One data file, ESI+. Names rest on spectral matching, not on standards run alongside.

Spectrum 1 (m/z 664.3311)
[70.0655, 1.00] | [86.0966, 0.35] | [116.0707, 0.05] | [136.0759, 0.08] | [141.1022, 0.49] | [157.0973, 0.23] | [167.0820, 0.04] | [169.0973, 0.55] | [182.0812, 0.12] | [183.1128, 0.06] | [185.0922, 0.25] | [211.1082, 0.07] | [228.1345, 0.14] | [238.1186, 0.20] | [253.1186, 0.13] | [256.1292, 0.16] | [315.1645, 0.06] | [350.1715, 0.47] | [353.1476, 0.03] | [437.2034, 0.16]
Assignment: Likely formula C30H45N7O10 ([M+H]+, ion C30H46N7O10+). Class: Polypeptides. (p = 0.92). RT = 143 s.
Candidates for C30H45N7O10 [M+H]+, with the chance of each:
  0.17 CC(C)CC(N)C(=O)NC(CC(N)=O)C(=O)NC(CO)C(=O)N1CCCC1C(=O)NC(C)C(=O)NC(Cc1ccc(O)cc1)C(=O)O (in silico)
  0.83 something else
Assigned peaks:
  437.2034 C20H29N4O7+
  315.1645 C12H27O9+
  256.1292 C11H18N3O4+
  253.1186 C12H17N2O4+
  238.1186 C11H16N3O3+
  228.1345 C10H18N3O3+
  211.1082 C10H15N2O3+
  185.0922 C8H13N2O3+
  183.1128 C9H15N2O2+
  182.0812 C9H12NO3+
  169.0973 C8H13N2O2+
  167.0820 C8H11N2O2+
  157.0973 C7H13N2O2+
  141.1022 C7H13N2O+
  136.0759 C8H10NO+
  116.0707 C5H10NO2+
  86.0966 C5H12N+
  70.0655 C4H8N+

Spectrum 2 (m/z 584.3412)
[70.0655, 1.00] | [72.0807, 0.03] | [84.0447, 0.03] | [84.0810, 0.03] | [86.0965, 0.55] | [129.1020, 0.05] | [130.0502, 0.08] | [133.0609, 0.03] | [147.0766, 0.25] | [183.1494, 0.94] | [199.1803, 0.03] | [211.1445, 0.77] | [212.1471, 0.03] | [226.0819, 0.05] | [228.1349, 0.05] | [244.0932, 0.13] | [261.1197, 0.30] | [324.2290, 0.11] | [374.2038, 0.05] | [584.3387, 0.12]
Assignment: Likely formula C26H45N7O8 ([M+H]+, ion C26H46N7O8+). Class: Polypeptides. (p = 0.97). RT = 137 s.
Assigned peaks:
  584.3387 precursor
  374.2038 C15H28N5O6+
  324.2290 C17H30N3O3+
  261.1197 C9H17N4O5+
  244.0932 C9H14N3O5+
  228.1349 C10H18N3O3+
  226.0819 C9H12N3O4+
  211.1445 C11H19N2O2+
  183.1494 C10H19N2O+
  147.0766 C5H11N2O3+
  130.0502 C5H8NO3+
  129.1020 C6H13N2O+
  86.0965 C5H12N+
  70.0655 C4H8N+

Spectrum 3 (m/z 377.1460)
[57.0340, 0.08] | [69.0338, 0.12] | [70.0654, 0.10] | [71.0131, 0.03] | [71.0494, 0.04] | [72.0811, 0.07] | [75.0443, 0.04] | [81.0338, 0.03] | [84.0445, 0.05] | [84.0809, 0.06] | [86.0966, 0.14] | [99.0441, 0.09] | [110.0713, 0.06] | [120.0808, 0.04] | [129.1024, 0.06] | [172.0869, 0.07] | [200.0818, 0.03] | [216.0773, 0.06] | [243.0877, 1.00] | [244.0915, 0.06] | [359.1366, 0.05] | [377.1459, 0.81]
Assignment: [M+H]+ of C17H20N4O6. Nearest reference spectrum Riboflavin, Cc1cc2nc3c(=O)[nH]c(=O)nc-3n(CC(O)C(O)C(O)CO)c2cc1C; the fit is partial, so an isomer is as likely. (Organoheterocyclic compounds > Pteridines and derivatives). RT = 149 s.
Assigned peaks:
  377.1459 precursor
  359.1366 C17H19N4O5+
  216.0773 C11H10N3O2+
  200.0818 C11H10N3O+
  172.0869 C10H10N3+
  99.0441 C5H7O2+
  81.0338 C5H5O+
  75.0443 C3H7O2+
  71.0494 C4H7O+
  71.0131 C3H3O2+
  69.0338 C4H5O+
  57.0340 C3H5O+

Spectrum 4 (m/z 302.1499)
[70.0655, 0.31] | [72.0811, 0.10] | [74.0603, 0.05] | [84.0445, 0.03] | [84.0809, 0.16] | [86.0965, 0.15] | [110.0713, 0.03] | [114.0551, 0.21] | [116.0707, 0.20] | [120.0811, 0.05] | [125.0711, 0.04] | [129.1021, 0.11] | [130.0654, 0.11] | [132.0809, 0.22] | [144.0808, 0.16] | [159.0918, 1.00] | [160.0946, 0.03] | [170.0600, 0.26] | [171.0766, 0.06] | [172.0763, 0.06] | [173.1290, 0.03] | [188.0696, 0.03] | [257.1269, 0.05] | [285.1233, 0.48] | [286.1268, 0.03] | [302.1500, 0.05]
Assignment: Level 3: C16H19N3O3 | [M+H]+ | trp-pro or isomer | NC(Cc1c[nH]c2ccccc12)C(=O)N1CCCC1C(=O)O. Belongs to Organic acids and derivatives > Carboxylic acids and derivatives. RT = 151 s.
Assigned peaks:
  302.1500 precursor
  285.1233 C16H17N2O3+
  170.0600 C11H8NO+
  159.0918 C10H11N2+
  144.0808 C10H10N+
  132.0809 C9H10N+

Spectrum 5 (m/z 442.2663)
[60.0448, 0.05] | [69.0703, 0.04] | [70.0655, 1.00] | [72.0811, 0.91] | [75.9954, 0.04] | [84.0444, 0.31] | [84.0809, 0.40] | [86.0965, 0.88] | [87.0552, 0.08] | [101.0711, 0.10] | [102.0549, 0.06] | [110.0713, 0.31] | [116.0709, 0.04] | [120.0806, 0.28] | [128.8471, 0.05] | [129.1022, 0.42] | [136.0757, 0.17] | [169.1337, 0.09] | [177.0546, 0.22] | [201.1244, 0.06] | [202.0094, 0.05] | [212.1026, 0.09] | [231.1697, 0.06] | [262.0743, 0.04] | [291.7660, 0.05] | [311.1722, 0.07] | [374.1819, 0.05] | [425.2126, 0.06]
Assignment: The ion is C20H36N5O6+. Another ion of the same compound would help confirm this. (p = 0.91). RT = 148 s.
Assigned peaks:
  311.1722 C14H23N4O4+
  231.1697 C11H23N2O3+
  212.1026 C9H14N3O3+
  202.0094 C5H4N3O6+
  201.1244 C9H17N2O3+
  177.0546 C10H9O3+
  169.1337 C9H17N2O+
  136.0757 C8H10NO+
  129.1022 C6H13N2O+
  120.0806 C8H10N+
  116.0709 C5H10NO2+
  110.0713 C5H8N3+
  102.0549 C4H8NO2+
  101.0711 C4H9N2O+
  87.0552 C3H7N2O+
  86.0965 C5H12N+
  84.0809 C5H10N+
  84.0444 C4H6NO+
  72.0811 C4H10N+
  70.0655 C4H8N+
  69.0703 C5H9+
  60.0448 C2H6NO+

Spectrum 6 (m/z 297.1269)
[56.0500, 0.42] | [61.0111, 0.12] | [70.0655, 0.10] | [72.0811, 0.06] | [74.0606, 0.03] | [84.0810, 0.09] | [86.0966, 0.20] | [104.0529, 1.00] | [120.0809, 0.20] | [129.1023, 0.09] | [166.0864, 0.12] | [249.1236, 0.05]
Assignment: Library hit: H-Met-Phe-OH; C14H20N2O3S; [M+H]+; CSCCC(N)C(=O)NC(Cc1ccccc1)C(=O)O. Belongs to Carboxylic acids and derivatives. RT = 145 s.
Assigned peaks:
  249.1236 C13H17N2O3+
  166.0864 C9H12NO2+ (*NC(Cc1ccccc1)C(=O)O)
  120.0809 C8H10N+ phenylalanine immonium
  104.0529 C4H10NS+ (*C(N)CCSC)
  86.0966 C5H12N+
  84.0810 C5H10N+
  74.0606 C3H8NO+
  72.0811 C4H10N+
  70.0655 C4H8N+
  61.0111 C2H5S+
  56.0500 C3H6N+

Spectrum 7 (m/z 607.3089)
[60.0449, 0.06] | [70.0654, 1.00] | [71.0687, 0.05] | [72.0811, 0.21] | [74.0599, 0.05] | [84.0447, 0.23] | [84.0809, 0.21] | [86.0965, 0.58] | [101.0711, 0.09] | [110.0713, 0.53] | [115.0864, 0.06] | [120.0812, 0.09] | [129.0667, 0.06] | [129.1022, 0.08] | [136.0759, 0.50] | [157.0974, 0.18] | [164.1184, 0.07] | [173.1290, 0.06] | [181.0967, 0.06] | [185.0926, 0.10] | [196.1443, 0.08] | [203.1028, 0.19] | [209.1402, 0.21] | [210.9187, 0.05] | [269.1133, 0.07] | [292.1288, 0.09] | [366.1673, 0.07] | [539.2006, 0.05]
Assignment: Likely formula C28H42N6O9 ([M+H]+, ion C28H43N6O9+). Class: Polypeptides. (p = 0.91). RT = 157 s.
Assigned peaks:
  366.1673 C17H24N3O6+
  292.1288 C14H18N3O4+
  269.1133 C12H17N2O5+
  209.1402 C10H17N4O+
  203.1028 C8H15N2O4+
  196.1443 C10H18N3O+
  185.0926 C8H13N2O3+
  181.0967 C9H13N2O2+
  173.1290 C8H17N2O2+
  164.1184 C9H14N3+
  157.0974 C7H13N2O2+
  136.0759 C8H10NO+
  129.1022 C6H13N2O+
  129.0667 C5H9N2O2+
  120.0812 C8H10N+
  115.0864 C5H11N2O+
  110.0713 C5H8N3+
  101.0711 C4H9N2O+
  86.0965 C5H12N+
  84.0809 C5H10N+
  84.0447 C4H6NO+
  74.0599 C3H8NO+
  72.0811 C4H10N+
  70.0654 C4H8N+
  60.0449 C2H6NO+

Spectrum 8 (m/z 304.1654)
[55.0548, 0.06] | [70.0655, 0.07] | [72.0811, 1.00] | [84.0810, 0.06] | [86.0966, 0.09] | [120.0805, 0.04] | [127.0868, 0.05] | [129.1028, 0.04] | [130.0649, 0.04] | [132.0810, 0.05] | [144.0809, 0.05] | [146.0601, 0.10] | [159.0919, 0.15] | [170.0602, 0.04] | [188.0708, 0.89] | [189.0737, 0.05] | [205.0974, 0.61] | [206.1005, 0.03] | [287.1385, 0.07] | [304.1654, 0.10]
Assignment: Putatively Val-trp (C16H21N3O3, [M+H]+): CC(C)C(N)C(=O)NC(Cc1c[nH]c2ccccc12)C(=O)O. Class: Organic acids and derivatives > Carboxylic acids and derivatives. RT = 138 s.
Assigned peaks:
  304.1654 precursor
  287.1385 C16H19N2O3+
  205.0974 C11H13N2O2+ (*NC(Cc1c[nH]c2ccccc12)C(=O)O)
  188.0708 C11H10NO2+ (*C(Cc1c[nH]c2ccccc12)C(=O)O)
  170.0602 C11H8NO+
  159.0919 C10H11N2+ tryptophan immonium
  146.0601 C9H8NO+
  144.0809 C10H10N+
  132.0810 C9H10N+ (*Cc1c[nH]c2ccccc12)
  130.0649 C9H8N+ indolylmethyl (quinolinium)
  129.1028 C6H13N2O+
  127.0868 C6H11N2O+
  120.0805 C8H10N+
  86.0966 C5H12N+
  84.0810 C5H10N+
  72.0811 C4H10N+ valine immonium
  70.0655 C4H8N+
  55.0548 C4H7+

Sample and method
Source: Mus musculus
Instrument: Q Exactive
Preparation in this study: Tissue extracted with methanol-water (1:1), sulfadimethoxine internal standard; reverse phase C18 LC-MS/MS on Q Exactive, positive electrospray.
Sample metadata: method: reverse phase C18, positive ESI, Q Exactive; material: stomach; extract: methanol-water (1:1)
Project: ABX 3D Mouse Plates 1-16
Keywords: 3DMouse
